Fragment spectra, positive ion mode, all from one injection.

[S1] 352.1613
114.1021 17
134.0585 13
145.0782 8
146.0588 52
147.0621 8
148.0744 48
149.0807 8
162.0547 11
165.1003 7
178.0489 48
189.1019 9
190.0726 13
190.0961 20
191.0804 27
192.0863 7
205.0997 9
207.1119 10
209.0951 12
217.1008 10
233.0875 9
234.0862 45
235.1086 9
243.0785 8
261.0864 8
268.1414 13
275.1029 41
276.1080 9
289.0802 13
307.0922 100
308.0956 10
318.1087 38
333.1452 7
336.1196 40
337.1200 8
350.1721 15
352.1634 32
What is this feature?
Unknown. Observed at 1.3 min.

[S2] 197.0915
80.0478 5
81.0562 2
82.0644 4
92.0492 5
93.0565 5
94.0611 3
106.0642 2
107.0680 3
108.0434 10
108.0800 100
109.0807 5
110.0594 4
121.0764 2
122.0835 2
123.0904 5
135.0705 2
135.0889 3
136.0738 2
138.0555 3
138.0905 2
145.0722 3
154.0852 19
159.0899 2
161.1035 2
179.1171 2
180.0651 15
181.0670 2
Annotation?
C9H13N2O3+; most likely C9H12N2O3 as [M+H]+. No structure assigned. Observed at 1.9 min.
Annotated peaks: 82.0644 C5H8N+; 92.0492 C6H6N+; 108.0434 C6H6NO+ (C3H7NO2 lost); 108.0800 C7H10N+ (C2H3NO3 lost); 123.0904 C7H11N2+ (C2H2O3 lost); 154.0852 C8H12NO2+ (HNCO lost); 180.0651 C9H10NO3+ (NH3 lost)

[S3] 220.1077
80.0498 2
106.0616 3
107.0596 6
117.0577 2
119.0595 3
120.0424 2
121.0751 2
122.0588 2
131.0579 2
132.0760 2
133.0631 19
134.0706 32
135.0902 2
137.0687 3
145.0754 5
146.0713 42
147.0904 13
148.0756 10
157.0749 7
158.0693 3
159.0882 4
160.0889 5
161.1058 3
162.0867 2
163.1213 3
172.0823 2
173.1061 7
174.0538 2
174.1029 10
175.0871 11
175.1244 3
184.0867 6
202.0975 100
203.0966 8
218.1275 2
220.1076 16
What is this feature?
C11H14N3O2+; most likely C11H13N3O2 as [M+H]+. No structure assigned. Observed at 1.4 min.
Annotated peaks: 107.0596 C6H7N2+; 133.0631 C9H9O+ (C2H5N3O lost); 134.0706 C7H8N3+ (C4H6O2 lost); 145.0754 C9H9N2+ (C2H5NO2 lost); 146.0713 C8H8N3+ (C3H6O2 lost); 157.0749 C10H9N2+ (CH5NO2 lost); 174.1029 C10H12N3+ (CH2O2 lost); 184.0867 C11H10N3+ (2 H2O lost); 202.0975 C11H12N3O+ (H2O lost); 220.1076 C11H14N3O2+ (precursor)

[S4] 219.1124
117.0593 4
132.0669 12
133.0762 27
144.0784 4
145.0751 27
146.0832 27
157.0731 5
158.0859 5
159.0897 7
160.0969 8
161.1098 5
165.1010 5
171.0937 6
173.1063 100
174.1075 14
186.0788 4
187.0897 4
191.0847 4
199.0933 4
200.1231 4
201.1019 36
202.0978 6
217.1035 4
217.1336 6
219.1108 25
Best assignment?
C12H15N2O2+; most likely C12H14N2O2 as [M+H]+. No structure assigned. Likely class: Benzimidazoles. Observed at 1.8 min.
Annotated peaks: 132.0669 C8H8N2+•; 133.0762 C8H9N2+ (C4H6O2 lost); 145.0751 C9H9N2+ (C3H6O2 lost); 146.0832 C9H10N2+•; 159.0897 C10H11N2+ (C2H4O2 lost); 165.1010 C9H13N2O+ (C3H2O lost); 173.1063 C11H13N2+ (CH2O2 lost); 201.1019 C12H13N2O+ (H2O lost)
Ranked candidates for C12H14N2O2 [M+H]+: 4-(1-methylbenzimidazol-2-yl)butanoic acid, Cn1c(CCCC(=O)O)nc2ccccc21 (0.29); 2-hydroxy-2-methyl-3-(1-methylbenzimidazol-2-yl)propanal, Cn1c(CC(C)(O)C=O)nc2ccccc21 (0.05); something else (0.66)

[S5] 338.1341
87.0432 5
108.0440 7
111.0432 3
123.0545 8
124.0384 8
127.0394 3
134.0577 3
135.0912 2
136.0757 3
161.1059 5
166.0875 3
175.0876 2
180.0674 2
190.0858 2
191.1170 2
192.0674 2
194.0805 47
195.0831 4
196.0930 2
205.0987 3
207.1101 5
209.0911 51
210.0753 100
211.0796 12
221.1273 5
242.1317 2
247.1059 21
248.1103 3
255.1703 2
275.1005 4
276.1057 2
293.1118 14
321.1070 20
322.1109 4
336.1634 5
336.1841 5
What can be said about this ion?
Composition C15H20N3O6+; not identified further. Likely class: Carboxylic acids and derivatives. Observed at 1.3 min.
Annotated peaks: 87.0432 C4H7O2+; 108.0440 C6H6NO+; 123.0545 C6H7N2O+; 124.0384 C6H6NO2+; 161.1059 C10H13N2+; 194.0805 C10H12NO3+; 209.0911 C10H13N2O3+; 210.0753 C10H12NO4+; 221.1273 C12H17N2O2+; 247.1059 C13H15N2O3+ (C2H5NO3 lost); 275.1005 C14H15N2O4+ (CH5NO2 lost); 293.1118 C14H17N2O5+ (CH3NO lost); 321.1070 C15H17N2O6+ (NH3 lost)

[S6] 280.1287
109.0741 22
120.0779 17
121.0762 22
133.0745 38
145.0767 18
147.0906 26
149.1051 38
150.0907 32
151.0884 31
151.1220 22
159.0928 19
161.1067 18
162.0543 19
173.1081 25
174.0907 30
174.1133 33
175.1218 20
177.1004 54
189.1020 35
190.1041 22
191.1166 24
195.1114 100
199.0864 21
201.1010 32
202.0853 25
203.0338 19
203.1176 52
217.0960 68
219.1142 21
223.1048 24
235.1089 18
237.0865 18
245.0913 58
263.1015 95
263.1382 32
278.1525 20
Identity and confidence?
Ion formula probably C13H18N3O4+. Observed at 1.1 min.
Annotated peaks: 121.0762 C7H9N2+; 133.0745 C8H9N2+; 150.0907 C9H12NO+; 151.1220 C9H15N2+; 161.1067 C10H13N2+; 162.0543 C9H8NO2+; 174.0907 C11H12NO+; 174.1133 C11H14N2+•; 175.1218 C11H15N2+; 177.1004 C10H13N2O+; 189.1020 C11H13N2O+ (C2H5NO3 lost); 191.1166 C11H15N2O+ (C2H3NO3 lost); 195.1114 C10H15N2O2+ (C3H3NO2 lost); 199.0864 C12H11N2O+ (CH7NO3 lost); 201.1010 C12H13N2O+ (CH5NO3 lost); 202.0853 C12H12NO2+ (CH6N2O2 lost); 203.1176 C12H15N2O+ (CH3NO3 lost); 217.0960 C12H13N2O2+ (CH5NO2 lost); 237.0865 C11H13N2O4+ (C2H5N lost); 245.0913 C13H13N2O3+ (H2O + NH3 lost); 263.1015 C13H15N2O4+ (NH3 lost)

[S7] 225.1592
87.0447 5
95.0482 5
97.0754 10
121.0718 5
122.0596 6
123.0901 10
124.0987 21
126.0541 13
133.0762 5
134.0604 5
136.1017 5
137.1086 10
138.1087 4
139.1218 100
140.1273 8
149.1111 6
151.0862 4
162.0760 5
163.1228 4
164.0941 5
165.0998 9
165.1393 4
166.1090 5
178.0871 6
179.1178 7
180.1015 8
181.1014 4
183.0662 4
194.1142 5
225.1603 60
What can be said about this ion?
C12H21N2O2+; most likely C12H20N2O2 as [M+H]+. No structure assigned. Observed at 1.6 min.
Annotated peaks: 87.0447 C4H7O2+; 95.0482 C6H7O+; 97.0754 C5H9N2+; 122.0596 C7H8NO+; 123.0901 C7H11N2+; 126.0541 C6H8NO2+ (C6H13N lost); 139.1218 C8H15N2+ (C4H6O2 lost); 151.0862 C8H11N2O+ (C4H10O lost); 163.1228 C10H15N2+ (C2H6O2 lost); 179.1178 C10H15N2O+ (C2H6O lost); 180.1015 C10H14NO2+ (C2H7N lost); 225.1603 C12H21N2O2+ (precursor)

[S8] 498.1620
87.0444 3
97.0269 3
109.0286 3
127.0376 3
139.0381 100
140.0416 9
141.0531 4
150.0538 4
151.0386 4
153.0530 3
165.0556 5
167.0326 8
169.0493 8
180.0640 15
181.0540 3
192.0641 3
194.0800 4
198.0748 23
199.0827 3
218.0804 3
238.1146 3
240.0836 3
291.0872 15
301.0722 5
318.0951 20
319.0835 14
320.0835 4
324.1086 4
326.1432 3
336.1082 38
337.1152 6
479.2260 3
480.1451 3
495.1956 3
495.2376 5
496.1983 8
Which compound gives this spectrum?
C22H28NO12+; most likely C22H27NO12 as [M+H]+. No structure assigned. Likely class: Flavonoids. Observed at 1.3 min.
Annotated peaks: 139.0381 C7H7O3+; 141.0531 C7H9O3+; 150.0538 C8H8NO2+; 167.0326 C8H7O4+; 169.0493 C8H9O4+; 180.0640 C9H10NO3+; 198.0748 C9H12NO4+; 318.0951 C16H16NO6+; 319.0835 C9H19O12+; 336.1082 C16H18NO7+

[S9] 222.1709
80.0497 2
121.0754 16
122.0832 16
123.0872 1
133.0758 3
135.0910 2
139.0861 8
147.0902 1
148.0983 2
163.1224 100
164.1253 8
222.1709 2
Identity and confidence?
C11H20N5+; most likely C11H19N5 as [M+H]+. No structure assigned. Likely class: Diazines. Observed at 1.9 min.
Annotated peaks: 121.0754 C7H9N2+; 122.0832 C7H10N2+•; 163.1224 C10H15N2+ (CH5N3 lost); 222.1709 C11H20N5+ (precursor)

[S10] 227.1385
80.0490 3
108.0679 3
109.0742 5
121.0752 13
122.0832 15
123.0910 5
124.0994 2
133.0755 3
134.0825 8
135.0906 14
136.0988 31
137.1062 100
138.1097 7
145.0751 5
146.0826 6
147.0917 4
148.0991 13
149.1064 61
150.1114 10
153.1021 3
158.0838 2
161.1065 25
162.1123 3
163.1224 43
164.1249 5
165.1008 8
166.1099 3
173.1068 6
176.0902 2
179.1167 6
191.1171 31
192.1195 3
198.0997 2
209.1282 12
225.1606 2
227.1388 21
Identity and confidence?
C11H19N2O3+; most likely C11H18N2O3 as [M+H]+. No structure assigned. Likely class: Diazines. Observed at 1.8 min.
Annotated peaks: 121.0752 C7H9N2+; 122.0832 C7H10N2+•; 123.0910 C7H11N2+; 135.0906 C8H11N2+ (C3H8O3 lost); 136.0988 C8H12N2+•; 137.1062 C8H13N2+ (C3H6O3 lost); 145.0751 C9H9N2+ (C2H10O3 lost); 148.0991 C9H12N2+•; 149.1064 C9H13N2+ (C2H6O3 lost); 161.1065 C10H13N2+ (CH6O3 lost); 163.1224 C10H15N2+ (CH2O2 + H2O lost); 165.1008 C9H13N2O+ (C2H6O2 lost); 173.1068 C11H13N2+ (3 H2O lost); 179.1167 C10H15N2O+ (CH4O2 lost); 191.1171 C11H15N2O+ (2 H2O lost); 209.1282 C11H17N2O2+ (H2O lost); 227.1388 C11H19N2O3+ (precursor)

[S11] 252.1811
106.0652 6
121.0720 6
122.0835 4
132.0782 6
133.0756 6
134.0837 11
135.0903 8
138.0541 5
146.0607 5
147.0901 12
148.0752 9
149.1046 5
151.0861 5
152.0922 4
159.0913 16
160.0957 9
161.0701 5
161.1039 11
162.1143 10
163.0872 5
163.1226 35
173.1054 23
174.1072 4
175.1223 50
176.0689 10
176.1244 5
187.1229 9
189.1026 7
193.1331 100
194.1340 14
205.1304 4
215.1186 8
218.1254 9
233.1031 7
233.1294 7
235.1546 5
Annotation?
C12H22N5O+; most likely C12H21N5O as [M+H]+. No structure assigned. Observed at 1.2 min.
Annotated peaks: 106.0652 C7H8N+; 133.0756 C8H9N2+; 134.0837 C8H10N2+•; 135.0903 C8H11N2+; 148.0752 C9H10NO+; 151.0861 C8H11N2O+; 152.0922 C6H10N5+; 159.0913 C10H11N2+ (C2H11N3O lost); 162.1143 C10H14N2+•; 163.1226 C10H15N2+ (C2H7N3O lost); 173.1054 C11H13N2+ (CH9N3O lost); 175.1223 C11H15N2+ (CH7N3O lost); 193.1331 C11H17N2O+ (CH5N3 lost); 235.1546 C12H19N4O+ (NH3 lost)

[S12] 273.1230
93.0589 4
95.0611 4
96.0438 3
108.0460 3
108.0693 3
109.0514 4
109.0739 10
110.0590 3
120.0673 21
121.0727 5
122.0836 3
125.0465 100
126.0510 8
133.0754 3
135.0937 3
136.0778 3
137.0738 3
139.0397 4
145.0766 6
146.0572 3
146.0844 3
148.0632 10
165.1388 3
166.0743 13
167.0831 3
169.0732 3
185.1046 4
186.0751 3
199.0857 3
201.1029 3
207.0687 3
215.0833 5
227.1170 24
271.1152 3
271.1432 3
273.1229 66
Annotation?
C15H17N2O3+; most likely C15H16N2O3 as [M+H]+. No structure assigned. Observed at 1.6 min.
Annotated peaks: 95.0611 C5H7N2+; 120.0673 C7H8N2+•; 125.0465 C6H7NO2+•; 227.1170 C14H15N2O+ (CH2O2 lost); 273.1229 C15H17N2O3+ (precursor)

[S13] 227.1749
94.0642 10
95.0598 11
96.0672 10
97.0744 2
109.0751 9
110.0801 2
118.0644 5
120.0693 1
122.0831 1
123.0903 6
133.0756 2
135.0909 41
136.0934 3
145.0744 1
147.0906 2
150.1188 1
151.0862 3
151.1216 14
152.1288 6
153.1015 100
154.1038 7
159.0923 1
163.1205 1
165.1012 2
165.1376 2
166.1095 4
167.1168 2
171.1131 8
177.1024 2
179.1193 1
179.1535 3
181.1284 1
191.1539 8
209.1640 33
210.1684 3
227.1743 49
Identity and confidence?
Composition C12H23N2O2+; not identified further. Likely class: Azoles. Observed at 1.1 min.
Annotated peaks: 94.0642 C6H8N+; 95.0598 C5H7N2+; 109.0751 C6H9N2+; 118.0644 C8H8N+; 123.0903 C7H11N2+; 151.1216 C9H15N2+ (C3H8O2 lost); 153.1015 C8H13N2O+ (C4H10O lost); 171.1131 C8H15N2O2+ (C4H8 lost); 191.1539 C12H19N2+ (2 H2O lost); 209.1640 C12H21N2O+ (H2O lost); 227.1743 C12H23N2O2+ (precursor)

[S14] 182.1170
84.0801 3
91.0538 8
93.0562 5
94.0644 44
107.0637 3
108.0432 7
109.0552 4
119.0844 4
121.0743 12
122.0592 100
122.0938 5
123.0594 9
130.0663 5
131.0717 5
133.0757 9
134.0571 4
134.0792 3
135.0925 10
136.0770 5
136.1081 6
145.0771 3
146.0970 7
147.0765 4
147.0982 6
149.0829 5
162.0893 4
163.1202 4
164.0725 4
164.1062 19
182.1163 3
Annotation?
C10H16NO2+; most likely C10H15NO2 as [M+H]+. No structure assigned. Observed at 1.2 min.
Annotated peaks: 91.0538 C7H7+ (C3H9NO2 lost); 94.0644 C6H8N+ (C4H8O2 lost); 108.0432 C6H6NO+ (C4H10O lost); 122.0592 C7H8NO+ (C3H8O lost); 164.1062 C10H14NO+ (H2O lost); 182.1163 C10H16NO2+ (precursor)

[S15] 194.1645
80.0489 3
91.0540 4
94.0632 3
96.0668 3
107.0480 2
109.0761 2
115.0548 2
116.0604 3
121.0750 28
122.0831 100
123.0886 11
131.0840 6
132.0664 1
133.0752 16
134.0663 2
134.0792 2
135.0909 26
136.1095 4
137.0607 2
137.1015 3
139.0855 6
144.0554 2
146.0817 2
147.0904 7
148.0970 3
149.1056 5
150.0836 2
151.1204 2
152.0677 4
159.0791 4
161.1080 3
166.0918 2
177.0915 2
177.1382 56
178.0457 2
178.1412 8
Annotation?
C11H20N3+; most likely C11H19N3 as [M+H]+. No structure assigned. Observed at 1.4 min.
Annotated peaks: 121.0750 C7H9N2+ (C4H11N lost); 122.0831 C7H10N2+•; 135.0909 C8H11N2+ (C3H9N lost); 149.1056 C9H13N2+ (C2H7N lost); 177.1382 C11H17N2+ (NH3 lost)

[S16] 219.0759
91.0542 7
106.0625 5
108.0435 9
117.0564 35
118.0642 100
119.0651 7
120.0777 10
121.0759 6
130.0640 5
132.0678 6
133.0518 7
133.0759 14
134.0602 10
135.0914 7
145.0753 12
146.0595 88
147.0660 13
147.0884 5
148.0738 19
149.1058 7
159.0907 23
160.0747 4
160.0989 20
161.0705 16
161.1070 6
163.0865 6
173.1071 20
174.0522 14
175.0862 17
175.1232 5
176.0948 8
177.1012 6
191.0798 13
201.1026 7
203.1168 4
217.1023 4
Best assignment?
C11H11N2O3+; most likely C11H10N2O3 as [M+H]+. No structure assigned. Observed at 1.1 min.
Annotated peaks: 91.0542 C7H7+; 108.0435 C6H6NO+; 117.0564 C8H7N+•; 118.0642 C8H8N+; 121.0759 C7H9N2+ (C4H2O3 lost); 130.0640 C9H8N+ (C2H3NO3 lost); 133.0759 C8H9N2+ (C3H2O3 lost); 134.0602 C8H8NO+ (C3H3NO2 lost); 135.0914 C8H11N2+ (C3O3 lost); 145.0753 C9H9N2+ (C2H2O3 lost); 146.0595 C9H8NO+ (C2H3NO2 lost); 147.0660 C9H9NO+•; 148.0738 C9H10NO+ (C2HNO2 lost); 160.0747 C10H10NO+ (CHNO2 lost); 161.0705 C9H9N2O+ (C2H2O2 lost); 163.0865 C9H11N2O+ (C2O2 lost); 175.0862 C10H11N2O+ (CO2 lost); 191.0798 C10H11N2O2+ (CO lost)

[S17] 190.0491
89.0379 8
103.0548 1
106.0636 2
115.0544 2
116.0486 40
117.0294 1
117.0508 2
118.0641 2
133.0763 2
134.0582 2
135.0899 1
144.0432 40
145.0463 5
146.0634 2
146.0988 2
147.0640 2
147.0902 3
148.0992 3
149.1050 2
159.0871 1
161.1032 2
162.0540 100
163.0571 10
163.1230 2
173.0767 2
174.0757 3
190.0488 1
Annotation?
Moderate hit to Kynurenic acid, C(=O)(O)c1cc(=O)c2ccccc2[nH]1; C10H7NO3 as [M+H]+. The formula is firmer than the structure. The isomer 1-oxo-1,2-dihydroisoquinoline-3-carboxylic acid (O=C(O)c1cc2ccccc2c(=O)[nH]1) fits about as well. Belongs to Quinolines and derivatives. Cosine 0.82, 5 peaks. Observed at 1.3 min.
Annotated peaks: 89.0379 C7H5+; 116.0486 C8H6N+ (C2H2O3 lost); 134.0582 C8H8NO+ (C2O2 lost); 144.0432 C9H6NO+ (CH2O2 lost); 162.0540 C9H8NO2+ (CO lost); 190.0488 C10H8NO3+ (precursor)

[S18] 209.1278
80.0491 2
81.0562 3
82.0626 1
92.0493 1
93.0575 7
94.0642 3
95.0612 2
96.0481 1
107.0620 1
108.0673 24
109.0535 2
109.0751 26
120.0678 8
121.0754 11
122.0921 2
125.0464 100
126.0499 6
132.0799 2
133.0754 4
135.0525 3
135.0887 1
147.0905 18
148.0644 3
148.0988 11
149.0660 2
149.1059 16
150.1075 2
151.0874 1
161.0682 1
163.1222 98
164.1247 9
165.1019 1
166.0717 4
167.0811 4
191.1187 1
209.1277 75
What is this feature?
Composition C11H17N2O2+; not identified further. Likely class: Carboxylic acids and derivatives. Observed at 1.7 min.
Annotated peaks: 108.0673 C6H8N2+•; 109.0751 C6H9N2+; 121.0754 C7H9N2+ (C4H8O2 lost); 125.0464 C6H7NO2+•; 148.0988 C9H12N2+•; 149.1059 C9H13N2+ (C2H4O2 lost); 163.1222 C10H15N2+ (CH2O2 lost); 209.1277 C11H17N2O2+ (precursor)

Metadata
Species: Solanum tuberosum
MS platform: maXis
Preparation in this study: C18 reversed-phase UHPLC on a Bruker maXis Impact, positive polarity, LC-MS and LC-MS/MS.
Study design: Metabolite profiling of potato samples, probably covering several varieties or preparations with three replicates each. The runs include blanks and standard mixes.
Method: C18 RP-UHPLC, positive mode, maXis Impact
Data set: Food potato 2018
